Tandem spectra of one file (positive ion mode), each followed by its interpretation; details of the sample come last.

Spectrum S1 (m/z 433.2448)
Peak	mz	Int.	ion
1	245.1396	100	C12H21O5+ (C9H16O4 lost)
2	227.1283	75	C12H19O4+
3	415.2343	42	C21H35O8+ (H2O lost)
4	397.2232	29	C21H33O7+ (2 H2O lost)
5	125.0972	26	C8H13O+
6	189.1149	24
7	107.0853	12	C8H11+
8	171.1046	11
9	416.2398	10
10	431.2672	10
-> Tentative composition C21H37O9+. Retention time: 3.6 min.

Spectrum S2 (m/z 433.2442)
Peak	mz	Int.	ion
1	227.1288	100	C12H19O4+
2	415.2348	70	C21H35O8+ (H2O lost)
3	245.1400	51	C12H21O5+ (C9H16O4 lost)
4	125.0972	33	C8H13O+
5	97.1017	32	C7H13+
6	189.1134	30	C9H17O4+
7	397.2239	26	C21H33O7+ (2 H2O lost)
8	107.0851	17	C8H11+
9	83.0853	14	C6H11+
10	416.2363	14
-> Tentative composition C21H37O9+. Retention time: 3.6 min.

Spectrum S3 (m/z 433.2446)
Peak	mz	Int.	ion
1	227.1294	100	C12H19O4+
2	415.2354	83	C21H35O8+ (H2O lost)
3	245.1395	73	C12H21O5+ (C9H16O4 lost)
4	397.2250	37	C21H33O7+ (2 H2O lost)
5	125.0968	35	C8H13O+
6	189.1140	29
7	97.1020	27	C7H13+
8	171.1038	20
9	83.0863	11	C6H11+
10	416.2350	11
-> Tentative composition C21H37O9+. Retention time: 3.6 min.

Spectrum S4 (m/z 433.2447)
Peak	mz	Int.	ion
1	227.1293	100	C12H19O4+
2	415.2319	98	C21H35O8+ (H2O lost)
3	245.1394	75	C12H21O5+ (C9H16O4 lost)
4	125.0961	51	C8H13O+
5	397.2236	28	C21H33O7+ (2 H2O lost)
6	189.1132	25	C9H17O4+
7	97.1003	22
8	433.2502	14
9	171.1037	14
10	246.1448	13
-> Tentative composition C21H37O9+. Retention time: 3.7 min.

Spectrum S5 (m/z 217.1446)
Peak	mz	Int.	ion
1	125.0965	100	C8H13O+ (C3H8O3 lost)
2	217.1444	81	C11H21O4+ precursor
3	153.0916	38	C9H13O2+ (C2H8O2 lost)
4	97.1013	37	C7H13+ (C4H8O4 lost)
5	199.1338	28	C11H19O3+ (H2O lost)
6	135.0812	22	C9H11O+ (C2H10O3 lost)
7	171.1396	22
8	83.0857	18	C6H11+ (C5H10O4 lost)
9	107.0856	16	C8H11+ (C3H10O4 lost)
10	171.1027	15	C9H15O3+ (C2H6O lost)
-> The ion is C11H21O4+. Retention time: 3.7 min.

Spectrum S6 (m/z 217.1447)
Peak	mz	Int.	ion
1	125.0963	100	C8H13O+ (C3H8O3 lost)
2	217.1449	83	C11H21O4+ precursor
3	153.0912	50	C9H13O2+ (C2H8O2 lost)
4	97.1009	46	C7H13+ (C4H8O4 lost)
5	199.1355	28
6	135.0828	27
7	171.1384	27	C10H19O2+ (CH2O2 lost)
8	107.0861	22	C8H11+ (C3H10O4 lost)
9	83.0859	20	C6H11+ (C5H10O4 lost)
10	93.0729	15
-> The ion is C11H21O4+. Retention time: 3.7 min.

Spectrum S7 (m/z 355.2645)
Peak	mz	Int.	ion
1	355.2647	100	C24H35O2+ precursor
2	119.0856	16	C9H11+
3	159.1183	12
4	133.1008	11	C10H13+
5	105.0706	10	C8H9+
6	213.1652	9	C16H21+ (C8H14O2 lost)
7	145.1015	9	C11H13+
8	147.1174	8	C11H15+
9	199.1497	8
10	131.0858	8	C10H11+
-> The ion is C24H35O2+. Retention time: 3.9 min.
Candidates for C24H38O4 [M+H-2H2O]+, with the chance of each: 0.10 3alpha,12beta-Dihydroxy-5beta-chol-9(11)-en-24-oic Acid, CC(CCC(=O)O)C1CCC2C3CCC4CC(O)CCC4(C)C3=CC(O)C12C | 0.05 CC(CCC(=O)O)C1CCC2C3C(O)CC4CCC=CC4(C)C3CC(O)C12C | 0.85 something else

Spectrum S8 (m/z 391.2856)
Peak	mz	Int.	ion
1	355.2650	100	C24H35O2+ (2 H2O lost)
2	356.2692	14
3	145.1015	13	C11H13+
4	213.1651	11	C16H21+ (C8H18O4 lost)
5	133.1005	11
6	119.0860	11	C9H11+
7	157.1020	10	C12H13+
8	147.1178	10	C11H15+
9	95.0850	9	C7H11+
10	159.1163	8	C12H15+
-> The ion is C24H39O4+. Retention time: 3.9 min.

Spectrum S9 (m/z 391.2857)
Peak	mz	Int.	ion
1	355.2647	100	C24H35O2+ (2 H2O lost)
2	119.0835	20
3	133.1024	17	C10H13+
4	337.2524	16	C24H33O+ (3 H2O lost)
5	213.1667	16
6	113.0608	14	C6H9O2+
7	207.1411	13
8	389.1834	12
9	135.0807	12	C9H11O+
10	147.1174	12	C11H15+
-> The ion is C24H39O4+. Retention time: 3.9 min.

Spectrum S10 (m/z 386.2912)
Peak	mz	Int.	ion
1	386.2913	100	C21H40NO5+ precursor
2	95.0854	12	C7H11+
3	183.1750	10	C12H23O+
4	109.1019	8	C8H13+
5	81.0695	5	C6H9+
6	83.0863	4	C6H11+
7	165.1646	4	C12H21+
8	85.0282	4	C4H5O2+
9	327.2182	3	C18H31O5+ (C3H9N lost)
10	144.1037	2
-> The ion is C21H40NO5+. Retention time: 3.9 min.

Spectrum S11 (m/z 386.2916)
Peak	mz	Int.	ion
1	386.2921	100	C21H40NO5+ precursor
2	95.0857	11	C7H11+
3	183.1754	11	C12H23O+
4	109.1013	8	C8H13+
5	81.0699	4	C6H9+
6	165.1648	4	C12H21+
7	83.0856	4	C6H11+
8	327.2187	4	C18H31O5+ (C3H9N lost)
9	85.0280	3	C4H5O2+
10	144.1022	2	C7H14NO2+
-> Ion C21H40NO5+, likely [M+H]+ of C21H39NO5; structure open. Retention time: 4.0 min.

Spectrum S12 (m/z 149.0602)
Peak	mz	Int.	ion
1	149.0594	100	C9H9O2+ precursor
2	105.0332	63	C7H5O+ (C2H4O lost)
3	147.0789	5
4	96.9664	4
5	126.0400	4
6	77.0382	3	C6H5+ (C3H4O2 lost)
7	97.9916	3
-> The ion is C9H9O2+. Retention time: 4.2 min.
Candidates, with the chance of each: 0.06 Cinnamic acid, O=C(O)C=Cc1ccccc1 as [M+H]+ | 0.06 Vinyl benzoate, C=COC(=O)c1ccccc1 as [M+H]+ | 0.05 2-Hydroxyethyl benzoate, O=C(OCCO)c1ccccc1 as [M+H-H2O]+ | 0.03 2-phenyl-1,3-dioxolan-2-ol, OC1(c2ccccc2)OCCO1 as [M+H-H2O]+ | 0.80 something else

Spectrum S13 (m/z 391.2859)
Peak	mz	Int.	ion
1	355.2656	100	C24H35O2+ (2 H2O lost)
2	337.2543	39	C24H33O+ (3 H2O lost)
3	373.2761	26	C24H37O3+ (H2O lost)
4	356.2686	18
5	159.1174	10	C12H15+
6	145.1023	7	C11H13+
7	338.2591	7
8	319.2445	7	C24H31+ (H8O4 lost)
9	199.1491	6	C15H19+ (C9H20O4 lost)
10	247.1706	5	C16H23O2+ (C8H16O2 lost)
-> The ion is C24H39O4+. May be an in-source fragment. Retention time: 4.3 min.

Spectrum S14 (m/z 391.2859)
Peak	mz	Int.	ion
1	355.2656	100	C24H35O2+ (2 H2O lost)
2	337.2535	50	C24H33O+ (3 H2O lost)
3	373.2764	37	C24H37O3+ (H2O lost)
4	356.2672	14
5	147.1165	12	C11H15+
6	109.1026	10
7	374.2805	10
8	81.0698	10	C6H9+
9	159.1179	9	C12H15+
10	95.0862	9	C7H11+
-> The ion is C24H39O4+. May be an in-source fragment. Retention time: 4.3 min.

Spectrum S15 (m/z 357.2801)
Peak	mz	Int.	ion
1	357.2809	100	C24H37O2+ precursor
2	161.1335	26	C12H17+ (C12H20O2 lost)
3	147.1169	20	C11H15+
4	201.1685	18
5	355.2700	17
6	85.0276	17
7	109.1019	16	C8H13+
8	105.0687	16
9	121.1018	15	C9H13+
10	163.0791	15
-> The ion is C24H37O2+. Retention time: 4.3 min.

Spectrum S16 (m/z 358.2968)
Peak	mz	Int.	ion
1	358.2975	100	C20H40NO4+ precursor
2	85.0284	48	C4H5O2+
3	299.2236	14	C17H31O4+ (C3H9N lost)
4	163.0762	7	C10H11O2+ (C10H29NO2 lost)
5	197.1940	5
6	84.0809	3	C5H10N+
7	144.1019	2	C7H14NO2+
8	300.2281	2
9	86.0326	2
10	215.2019	2
-> Level 3: CAR 13:0 | C20H39NO4 | [M+H]+. Retention time: 4.3 min.

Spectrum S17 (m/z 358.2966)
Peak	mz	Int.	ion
1	358.2957	100	C20H40NO4+ precursor
2	85.0283	53	C4H5O2+
3	299.2242	22
4	163.0758	11	C10H11O2+ (C10H29NO2 lost)
5	84.0831	6
6	86.0329	4
7	197.1872	3
8	105.0727	3
9	135.1175	2	C10H15+
10	99.0425	2
-> acylcarnitine; CAR 13:0; C20H39NO4; [M+H]+. Retention time: 4.4 min.

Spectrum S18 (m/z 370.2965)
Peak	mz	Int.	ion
1	370.2965	100	C21H40NO4+ precursor
2	85.0283	70	C4H5O2+
3	311.2206	10
4	336.2302	4
5	144.1019	4	C7H14NO2+
6	209.1904	4	C14H25O+ (C7H15NO3 lost)
7	213.0528	4
8	281.1931	4
9	109.1044	4
10	334.2152	4
-> Lipid: CAR 14:1 (C21H39NO4, [M+H]+). Retention time: 4.4 min.

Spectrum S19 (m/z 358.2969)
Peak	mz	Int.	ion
1	358.2952	100	C20H40NO4+ precursor
2	85.0277	68	C4H5O2+
3	163.0760	27	C10H11O2+ (C10H29NO2 lost)
4	299.2209	14
5	83.0858	14	C6H11+
6	105.0337	14	C7H5O+
7	294.2828	12
8	119.0904	10
9	311.1342	9
10	174.0194	9
-> acylcarnitine; CAR 13:0; C20H39NO4; [M+H]+. Retention time: 4.4 min.

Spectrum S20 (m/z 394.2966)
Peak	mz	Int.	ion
1	394.2961	100	C23H40NO4+ precursor
2	85.0279	77	C4H5O2+
3	392.2806	11
4	144.1029	9	C7H14NO2+
5	81.0702	7	C6H9+
6	157.0528	6
7	93.0690	5
8	333.2094	5
9	107.0869	5
10	95.0858	5	C7H11+
-> The ion is C23H40NO4+. Retention time: 4.4 min.

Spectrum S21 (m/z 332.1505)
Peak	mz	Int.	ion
1	149.0602	100	C9H9O2+ (C9H13NO3 lost)
2	105.0338	11	C7H5O+
3	83.0858	8	C6H11+
4	139.1102	4
5	161.1368	3
6	295.2310	3
7	321.2713	3
8	291.1613	3
9	110.9759	3
10	309.0232	3
-> The ion is C18H22NO5+. Retention time: 4.4 min.

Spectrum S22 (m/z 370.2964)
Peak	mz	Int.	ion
1	370.2976	100	C21H40NO4+ precursor
2	85.0282	48	C4H5O2+
3	311.2227	14	C18H31O4+ (C3H9N lost)
4	191.1805	5	C14H23+ (C7H17NO4 lost)
5	227.1288	3	C12H19O4+ (C9H21N lost)
6	144.1010	3
7	209.1909	3	C14H25O+ (C7H15NO3 lost)
8	312.2277	2
9	135.1154	2
10	86.0327	2
-> Fragments are those of a acylcarnitine. Mass fits CAR 14:1, C21H39NO4, as [M+H]+. Retention time: 4.4 min.

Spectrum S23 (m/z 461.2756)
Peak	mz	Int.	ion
1	443.2664	100	C23H39O8+ (H2O lost)
2	227.1290	98	C12H19O4+
3	245.1400	80	C12H21O5+
4	125.0960	62	C8H13O+
5	273.1715	38	C14H25O5+ (C9H16O4 lost)
6	171.1033	30
7	189.1162	29
8	97.0996	27
9	444.2695	27
10	217.1425	23
-> Ion C23H41O9+, likely [M+H]+ of C23H40O9; structure open. Retention time: 4.5 min.

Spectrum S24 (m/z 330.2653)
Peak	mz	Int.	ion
1	149.0600	100	C9H9O2+ (C9H27NO2 lost)
2	277.2158	22	C18H29O2+ (2 H2O + NH3 lost)
3	279.2345	21
4	105.0353	18
5	81.0696	17	C6H9+
6	97.1026	14
7	159.1158	13
8	139.1096	13
9	93.0680	13
10	295.2355	13
-> The ion is C18H36NO4+. Retention time: 4.5 min.

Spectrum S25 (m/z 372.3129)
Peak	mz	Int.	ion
1	372.3132	100	C21H42NO4+ precursor
2	85.0289	75	C4H5O2+
3	149.0626	25
4	313.2401	13
5	118.0650	6	C8H8N+
6	211.2083	6
7	107.0864	6	C8H11+
8	127.1099	5
9	83.0816	5
10	109.1038	5
-> The ion is C21H42NO4+. Retention time: 4.8 min.

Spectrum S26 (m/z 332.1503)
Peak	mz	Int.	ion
1	149.0605	100	C9H9O2+ (piece *CCOC(=O)c1ccccc1)
2	105.0334	30	C7H5O+ benzoyl
3	150.0637	15
-> [M+NH4]+ of C18H18O5: Diethylene glycol dibenzoate, O=C(OCCOCCOC(=O)c1ccccc1)c1ccccc1. Class: Benzene and substituted derivatives. Retention time: 4.8 min.
Candidates for C18H18O5 [M+NH4]+, with the chance of each: 0.97 Diethylene glycol dibenzoate, O=C(OCCOCCOC(=O)c1ccccc1)c1ccccc1 | 0.03 something else

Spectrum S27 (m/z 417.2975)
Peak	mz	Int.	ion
1	145.0610	100	C5H9N2O3+
2	106.0496	76	C3H8NO3+
3	312.2556	72	C18H34NO3+ (C3H7NO3 lost)
4	237.2229	41	C16H29O+ (C5H12N2O5 lost)
5	399.2834	40
6	163.0701	19
7	266.2494	18	C17H32NO+ (C4H9NO5 lost)
8	381.2777	16	C21H37N2O4+ (2 H2O lost)
9	116.0336	15	C4H6NO3+
10	284.2595	15	C17H34NO2+ (C4H7NO4 lost)
-> Ion C21H41N2O6+, likely [M+H]+ of C21H40N2O6; structure open. Retention time: 4.9 min.
Candidates for C21H40N2O6 [M+H]+, with the chance of each: 0.15 CCCCCCCCCCCCCC(O)CC(=O)NCC(=O)NC(CO)C(=O)O (in silico) | 0.06 CC(C)CCCCCCCCCCC(O)CC(=O)NCC(=O)NC(CO)C(=O)O (in silico) | 0.79 something else

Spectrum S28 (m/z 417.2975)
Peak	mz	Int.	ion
1	145.0615	100	C5H9N2O3+
2	312.2556	89	C18H34NO3+ (C3H7NO3 lost)
3	106.0505	82	C3H8NO3+
4	399.2872	55	C21H39N2O5+ (H2O lost)
5	163.0719	46	C5H11N2O4+
6	237.2241	39
7	381.2760	33	C21H37N2O4+ (2 H2O lost)
8	266.2487	27	C17H32NO+ (C4H9NO5 lost)
9	284.2589	27	C17H34NO2+ (C4H7NO4 lost)
10	313.2564	14
-> Ion C21H41N2O6+, likely [M+H]+ of C21H40N2O6; structure open. Class: Carboxylic acids and derivatives. Retention time: 4.9 min.
Candidates for C21H40N2O6 [M+H]+, with the chance of each: 0.15 CCCCCCCCCCCCCC(O)CC(=O)NCC(=O)NC(CO)C(=O)O (in silico) | 0.06 CC(C)CCCCCCCCCCC(O)CC(=O)NCC(=O)NC(CO)C(=O)O (in silico) | 0.79 something else

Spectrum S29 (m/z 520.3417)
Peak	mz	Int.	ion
1	184.0742	100	C5H15NO4P+
2	520.3410	78	C26H51NO7P+ precursor
3	104.1080	63	C5H14NO+
4	86.0965	22	C5H12N+
5	125.0002	22	C2H6O4P+
6	185.0773	7
7	166.0622	7
8	502.3223	6
9	517.3157	4
10	105.0333	4
-> LPC 18:2, C26H50NO7P, [M+H]+; lysophosphatidylcholine by its class-specific fragments. Retention time: 5.0 min.

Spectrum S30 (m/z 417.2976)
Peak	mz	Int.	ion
1	312.2553	100	C18H34NO3+ (C3H7NO3 lost)
2	145.0613	93	C5H9N2O3+
3	106.0503	61	C3H8NO3+
4	399.2882	50	C21H39N2O5+ (H2O lost)
5	163.0720	43	C5H11N2O4+
6	237.2223	38	C16H29O+ (C5H12N2O5 lost)
7	266.2507	32
8	284.2591	20	C17H34NO2+ (C4H7NO4 lost)
9	381.2789	15
10	313.2602	14
-> Ion C21H41N2O6+, likely [M+H]+ of C21H40N2O6; structure open. Class: Carboxylic acids and derivatives. Retention time: 5.0 min.
Candidates for C21H40N2O6 [M+H]+, with the chance of each: 0.15 CCCCCCCCCCCCCC(O)CC(=O)NCC(=O)NC(CO)C(=O)O (in silico) | 0.06 CC(C)CCCCCCCCCCC(O)CC(=O)NCC(=O)NC(CO)C(=O)O (in silico) | 0.79 something else

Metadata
Organism: Homo sapiens
Mass spectrometer: maXis
Preparation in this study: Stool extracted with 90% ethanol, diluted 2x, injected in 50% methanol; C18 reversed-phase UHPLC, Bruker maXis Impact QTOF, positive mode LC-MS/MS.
Sample: cesarean delivery: Yes; treatment: antibiotic use: Never; material: stool; extract: 90% ethanol; clinical group: rotavirus vaccine responder
Study: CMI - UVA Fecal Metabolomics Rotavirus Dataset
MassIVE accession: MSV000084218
